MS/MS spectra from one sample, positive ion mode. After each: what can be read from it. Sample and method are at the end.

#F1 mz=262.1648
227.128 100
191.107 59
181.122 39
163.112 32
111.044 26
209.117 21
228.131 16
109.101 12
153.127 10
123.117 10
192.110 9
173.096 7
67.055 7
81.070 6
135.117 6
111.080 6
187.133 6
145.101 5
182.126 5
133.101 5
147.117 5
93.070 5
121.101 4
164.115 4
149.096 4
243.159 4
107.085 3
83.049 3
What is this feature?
C12H24NO5+; most likely C12H20O5 as [M+NH4]+. No structure assigned. Estimated probability 0.99. RT = 2.5 min.
Annotated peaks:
- 67.055 = C5H7+
- 81.070 = C6H9+
- 93.070 = C7H9+
- 109.101 = C8H13+
- 111.044 = C6H7O2+
- 111.080 = C7H11O+
- 121.101 = C9H13+
- 123.117 = C9H15+
- 133.101 = C10H13+
- 135.117 = C10H15+
- 145.101 = C11H13+
- 147.117 = C11H15+
- 149.096 = C10H13O+
- 153.127 = C10H17O+
- 163.112 = C11H15O+ loss of CH9NO4
- 173.096 = C12H13O+ loss of H11NO4
- 181.122 = C11H17O2+ loss of CH7NO3
- 187.133 = C10H19O3+ loss of C2H5NO2
- 191.107 = C12H15O2+ loss of H9NO3
- 209.117 = C12H17O3+ loss of 2 H2O + NH3
- 227.128 = C12H19O4+ loss of H2O + NH3
Ranked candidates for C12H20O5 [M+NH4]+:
- 30% 4-Oxododecanedioic acid, O=C(O)CCCCCCCC(=O)CCC(=O)O
- 4% 6-Oxododecanedioic acid, O=C(O)CCCCCC(=O)CCCCC(=O)O
- 66% something else

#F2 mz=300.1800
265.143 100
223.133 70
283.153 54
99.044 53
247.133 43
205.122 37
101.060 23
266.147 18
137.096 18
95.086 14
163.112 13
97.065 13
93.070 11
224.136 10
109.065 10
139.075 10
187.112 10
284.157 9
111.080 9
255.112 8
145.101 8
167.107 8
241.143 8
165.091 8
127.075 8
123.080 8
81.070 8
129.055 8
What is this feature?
C15H26NO5+; most likely C15H22O5 as [M+NH4]+. No structure assigned. Estimated probability 0.97. RT = 2.5 min.
Annotated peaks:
- 81.070 = C6H9+
- 93.070 = C7H9+
- 95.086 = C7H11+
- 97.065 = C6H9O+
- 99.044 = C5H7O2+
- 101.060 = C5H9O2+
- 109.065 = C7H9O+
- 111.080 = C7H11O+
- 123.080 = C8H11O+
- 127.075 = C7H11O2+
- 129.055 = C6H9O3+
- 137.096 = C9H13O+
- 139.075 = C8H11O2+
- 145.101 = C11H13+
- 163.112 = C11H15O+
- 165.091 = C10H13O2+
- 167.107 = C10H15O2+
- 187.112 = C13H15O+
- 205.122 = C13H17O2+ loss of C2H9NO3
- 223.133 = C13H19O3+ loss of C2H7NO2
- 241.143 = C13H21O4+ loss of C2H5NO
- 247.133 = C15H19O3+ loss of 2 H2O + NH3
- 265.143 = C15H21O4+ loss of H2O + NH3
- 283.153 = C15H23O5+ loss of NH3

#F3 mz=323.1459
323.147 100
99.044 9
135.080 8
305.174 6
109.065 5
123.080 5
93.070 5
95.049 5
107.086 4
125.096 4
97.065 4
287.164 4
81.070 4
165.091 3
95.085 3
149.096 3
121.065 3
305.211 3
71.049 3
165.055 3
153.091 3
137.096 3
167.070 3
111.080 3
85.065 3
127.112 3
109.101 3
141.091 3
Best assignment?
The ion is C15H24NaO6+. This ion alone may not settle the call. Estimated probability 0.96. RT = 2.6 min.
Annotated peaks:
- 71.049 = C4H7O+
- 81.070 = C6H9+
- 85.065 = C5H9O+
- 93.070 = C7H9+
- 95.049 = C6H7O+
- 95.085 = C7H11+
- 97.065 = C6H9O+
- 99.044 = C5H7O2+
- 107.086 = C8H11+
- 109.065 = C7H9O+
- 109.101 = C8H13+
- 111.080 = C7H11O+
- 121.065 = C8H9O+
- 123.080 = C8H11O+
- 125.096 = C8H13O+
- 127.112 = C8H15O+
- 135.080 = C9H11O+
- 137.096 = C9H13O+
- 141.091 = C8H13O2+
- 149.096 = C10H13O+
- 153.091 = C9H13O2+
- 165.055 = C9H9O3+
- 165.091 = C10H13O2+
- 167.070 = C9H11O3+
- 323.147 = C15H24NaO6+ (precursor)

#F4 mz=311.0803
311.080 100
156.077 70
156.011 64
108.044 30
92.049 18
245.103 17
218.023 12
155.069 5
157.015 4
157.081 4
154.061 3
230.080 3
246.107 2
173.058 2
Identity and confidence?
[M+H]+, C12H14N4O4S, COc1cc(NS(=O)(=O)c2ccc(N)cc2)nc(OC)n1, Sulfadimethoxine [level 2] Could also be Sulfadoxine (COc1ncnc(NS(=O)(=O)c2ccc(N)cc2)c1OC). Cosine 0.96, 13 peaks. RT = 2.6 min.
Annotated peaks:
- 92.049 = C6H6N+
- 108.044 = C6H6NO+
- 154.061 = C6H8N3O2+
- 156.011 = C6H6NO2S+
- 156.077 = C6H10N3O2+
- 218.023 = C6H8N3O4S+ loss of C6H7N
- 245.103 = C12H13N4O2+ loss of H2O2S
- 311.080 = C12H15N4O4S+ (precursor)

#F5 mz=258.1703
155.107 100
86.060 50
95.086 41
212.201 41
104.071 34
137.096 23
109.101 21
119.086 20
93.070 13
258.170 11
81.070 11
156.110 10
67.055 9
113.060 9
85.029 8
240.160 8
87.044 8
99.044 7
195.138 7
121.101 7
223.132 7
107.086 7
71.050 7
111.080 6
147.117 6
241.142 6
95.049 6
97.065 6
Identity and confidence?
C13H24NO4+; most likely C13H23NO4 as [M+H]+. No structure assigned. Estimated probability 0.84. RT = 2.6 min.
Annotated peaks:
- 67.055 = C5H7+
- 71.050 = C4H7O+
- 81.070 = C6H9+
- 85.029 = C4H5O2+
- 86.060 = C4H8NO+
- 87.044 = C4H7O2+
- 93.070 = C7H9+
- 95.049 = C6H7O+
- 95.086 = C7H11+
- 97.065 = C6H9O+
- 99.044 = C5H7O2+
- 104.071 = C4H10NO2+
- 107.086 = C8H11+
- 109.101 = C8H13+
- 111.080 = C7H11O+
- 113.060 = C6H9O2+
- 119.086 = C9H11+
- 121.101 = C9H13+
- 137.096 = C9H13O+
- 147.117 = C11H15+
- 155.107 = C9H15O2+
- 195.138 = C12H19O2+ loss of CH5NO2
- 223.132 = C13H19O3+ loss of H2O + NH3
- 240.160 = C13H22NO3+ loss of H2O
- 258.170 = C13H24NO4+ (precursor)

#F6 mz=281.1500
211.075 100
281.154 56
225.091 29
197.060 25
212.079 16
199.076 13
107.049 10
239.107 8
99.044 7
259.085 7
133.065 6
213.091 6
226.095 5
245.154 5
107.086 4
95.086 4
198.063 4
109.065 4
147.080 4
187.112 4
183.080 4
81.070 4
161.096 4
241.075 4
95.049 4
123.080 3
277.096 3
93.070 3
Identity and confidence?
Not annotated. RT = 2.6 min

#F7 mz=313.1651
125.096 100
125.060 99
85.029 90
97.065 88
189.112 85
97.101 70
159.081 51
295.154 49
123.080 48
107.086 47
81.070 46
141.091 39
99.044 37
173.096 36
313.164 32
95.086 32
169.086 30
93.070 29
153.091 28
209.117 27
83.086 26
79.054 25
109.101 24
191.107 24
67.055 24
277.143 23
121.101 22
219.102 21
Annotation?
Ion formula probably C16H25O6+. Estimated probability 0.56. RT = 2.6 min.
Annotated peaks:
- 67.055 = C5H7+
- 79.054 = C6H7+
- 81.070 = C6H9+
- 83.086 = C6H11+
- 85.029 = C4H5O2+
- 93.070 = C7H9+
- 95.086 = C7H11+
- 97.065 = C6H9O+
- 97.101 = C7H13+
- 99.044 = C5H7O2+
- 107.086 = C8H11+
- 109.101 = C8H13+
- 121.101 = C9H13+
- 123.080 = C8H11O+
- 125.060 = C7H9O2+
- 125.096 = C8H13O+
- 141.091 = C8H13O2+
- 153.091 = C9H13O2+
- 159.081 = C11H11O+
- 169.086 = C9H13O3+
- 189.112 = C9H17O4+
- 191.107 = C12H15O2+
- 209.117 = C12H17O3+
- 219.102 = C13H15O3+ loss of C3H10O3
- 277.143 = C16H21O4+ loss of 2 H2O
- 295.154 = C16H23O5+ loss of H2O
- 313.164 = C16H25O6+ (precursor)

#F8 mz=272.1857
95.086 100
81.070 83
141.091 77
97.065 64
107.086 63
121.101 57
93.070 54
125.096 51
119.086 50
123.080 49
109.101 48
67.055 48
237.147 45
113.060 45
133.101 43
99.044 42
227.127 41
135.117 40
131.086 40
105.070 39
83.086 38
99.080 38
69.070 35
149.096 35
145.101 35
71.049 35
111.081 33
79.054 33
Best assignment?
The ion is C14H26NO4+. Estimated probability 0.99. RT = 2.7 min.
Annotated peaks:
- 67.055 = C5H7+
- 69.070 = C5H9+
- 71.049 = C4H7O+
- 79.054 = C6H7+
- 81.070 = C6H9+
- 83.086 = C6H11+
- 93.070 = C7H9+
- 95.086 = C7H11+
- 97.065 = C6H9O+
- 99.044 = C5H7O2+
- 99.080 = C6H11O+
- 105.070 = C8H9+
- 107.086 = C8H11+
- 109.101 = C8H13+
- 111.081 = C7H11O+
- 113.060 = C6H9O2+
- 119.086 = C9H11+
- 121.101 = C9H13+
- 123.080 = C8H11O+
- 125.096 = C8H13O+
- 131.086 = C10H11+
- 133.101 = C10H13+
- 135.117 = C10H15+
- 141.091 = C8H13O2+
- 145.101 = C11H13+
- 149.096 = C10H13O+
- 227.127 = C12H19O4+ loss of C2H7N

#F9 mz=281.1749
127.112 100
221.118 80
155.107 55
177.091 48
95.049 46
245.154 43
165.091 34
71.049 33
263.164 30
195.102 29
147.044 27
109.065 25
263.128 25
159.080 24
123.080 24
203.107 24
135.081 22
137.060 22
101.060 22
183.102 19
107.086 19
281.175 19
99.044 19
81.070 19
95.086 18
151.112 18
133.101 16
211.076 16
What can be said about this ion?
The ion is C16H25O4+. Estimated probability 0.99. RT = 2.7 min.
Annotated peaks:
- 71.049 = C4H7O+
- 81.070 = C6H9+
- 95.049 = C6H7O+
- 95.086 = C7H11+
- 99.044 = C5H7O2+
- 101.060 = C5H9O2+
- 107.086 = C8H11+
- 109.065 = C7H9O+
- 123.080 = C8H11O+
- 127.112 = C8H15O+
- 133.101 = C10H13+
- 135.081 = C9H11O+
- 137.060 = C8H9O2+
- 147.044 = C9H7O2+
- 151.112 = C10H15O+
- 155.107 = C9H15O2+
- 165.091 = C10H13O2+
- 177.091 = C11H13O2+
- 183.102 = C10H15O3+ loss of C6H10O
- 195.102 = C11H15O3+ loss of C5H10O
- 203.107 = C13H15O2+ loss of C3H10O2
- 221.118 = C13H17O3+ loss of C3H8O
- 245.154 = C16H21O2+ loss of 2 H2O
- 263.164 = C16H23O3+ loss of H2O
- 281.175 = C16H25O4+ (precursor)

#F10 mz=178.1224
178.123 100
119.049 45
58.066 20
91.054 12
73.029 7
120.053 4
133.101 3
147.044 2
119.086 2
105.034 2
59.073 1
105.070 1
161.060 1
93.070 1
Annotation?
The ion is C11H16NO+. Estimated probability 1.00. RT = 2.7 min.
Annotated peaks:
- 58.066 = C3H8N+
- 91.054 = C7H7+ loss of C4H9NO
- 119.049 = C8H7O+ loss of C3H9N
- 133.101 = C10H13+ loss of CH3NO
- 178.123 = C11H16NO+ (precursor)
Ranked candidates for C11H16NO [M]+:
- 16% (2-formylphenyl)methyl-trimethylazanium, C[N+](C)(C)Cc1ccccc1C=O
- 9% trimethyl(phenacyl)azanium, C[N+](C)(C)CC(=O)c1ccccc1
- 6% (3-formylphenyl)methyl-trimethylazanium, C[N+](C)(C)Cc1cccc(C=O)c1
- 69% something else

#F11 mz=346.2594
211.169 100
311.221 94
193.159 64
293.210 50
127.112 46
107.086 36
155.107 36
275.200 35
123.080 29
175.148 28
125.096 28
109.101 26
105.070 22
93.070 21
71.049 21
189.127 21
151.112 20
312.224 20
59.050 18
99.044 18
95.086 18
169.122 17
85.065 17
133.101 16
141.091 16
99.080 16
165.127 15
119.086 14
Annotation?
C18H36NO5+; most likely C18H32O5 as [M+NH4]+. No structure assigned. Estimated probability 0.92. RT = 2.7 min.
Annotated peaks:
- 59.050 = C3H7O+
- 71.049 = C4H7O+
- 85.065 = C5H9O+
- 93.070 = C7H9+
- 95.086 = C7H11+
- 99.044 = C5H7O2+
- 99.080 = C6H11O+
- 105.070 = C8H9+
- 107.086 = C8H11+
- 109.101 = C8H13+
- 119.086 = C9H11+
- 123.080 = C8H11O+
- 125.096 = C8H13O+
- 127.112 = C8H15O+
- 133.101 = C10H13+
- 141.091 = C8H13O2+
- 151.112 = C10H15O+
- 155.107 = C9H15O2+
- 165.127 = C11H17O+
- 169.122 = C10H17O2+
- 175.148 = C13H19+
- 189.127 = C13H17O+
- 211.169 = C13H23O2+
- 275.200 = C18H27O2+ loss of H9NO3
- 293.210 = C18H29O3+ loss of 2 H2O + NH3
- 311.221 = C18H31O4+ loss of H2O + NH3

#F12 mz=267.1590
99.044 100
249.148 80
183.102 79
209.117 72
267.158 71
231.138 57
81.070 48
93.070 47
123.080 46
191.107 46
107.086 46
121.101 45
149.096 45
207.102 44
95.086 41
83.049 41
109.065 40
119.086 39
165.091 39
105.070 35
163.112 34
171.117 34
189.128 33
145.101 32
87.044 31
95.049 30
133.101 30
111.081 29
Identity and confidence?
The ion is C15H23O4+. Estimated probability 0.99. RT = 2.8 min.
Annotated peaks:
- 81.070 = C6H9+
- 83.049 = C5H7O+
- 87.044 = C4H7O2+
- 93.070 = C7H9+
- 95.049 = C6H7O+
- 95.086 = C7H11+
- 99.044 = C5H7O2+
- 105.070 = C8H9+
- 107.086 = C8H11+
- 109.065 = C7H9O+
- 111.081 = C7H11O+
- 119.086 = C9H11+
- 121.101 = C9H13+
- 123.080 = C8H11O+
- 133.101 = C10H13+
- 145.101 = C11H13+
- 149.096 = C10H13O+
- 163.112 = C11H15O+
- 165.091 = C10H13O2+
- 171.117 = C13H15+ loss of C2H8O4
- 183.102 = C10H15O3+ loss of C5H8O
- 189.128 = C13H17O+ loss of C2H6O3
- 191.107 = C12H15O2+ loss of C3H8O2
- 207.102 = C12H15O3+ loss of C3H8O
- 209.117 = C12H17O3+ loss of C3H6O
- 231.138 = C15H19O2+ loss of 2 H2O
- 249.148 = C15H21O3+ loss of H2O
- 267.158 = C15H23O4+ (precursor)

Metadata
Sample origin: Homo sapiens
MS platform: Q Exactive
Sample metadata: material: oral cavity swab; extract: ethanol-water (9:1); method: C18 reverse phase, positive ESI, Q Exactive; time: day 3
MassIVE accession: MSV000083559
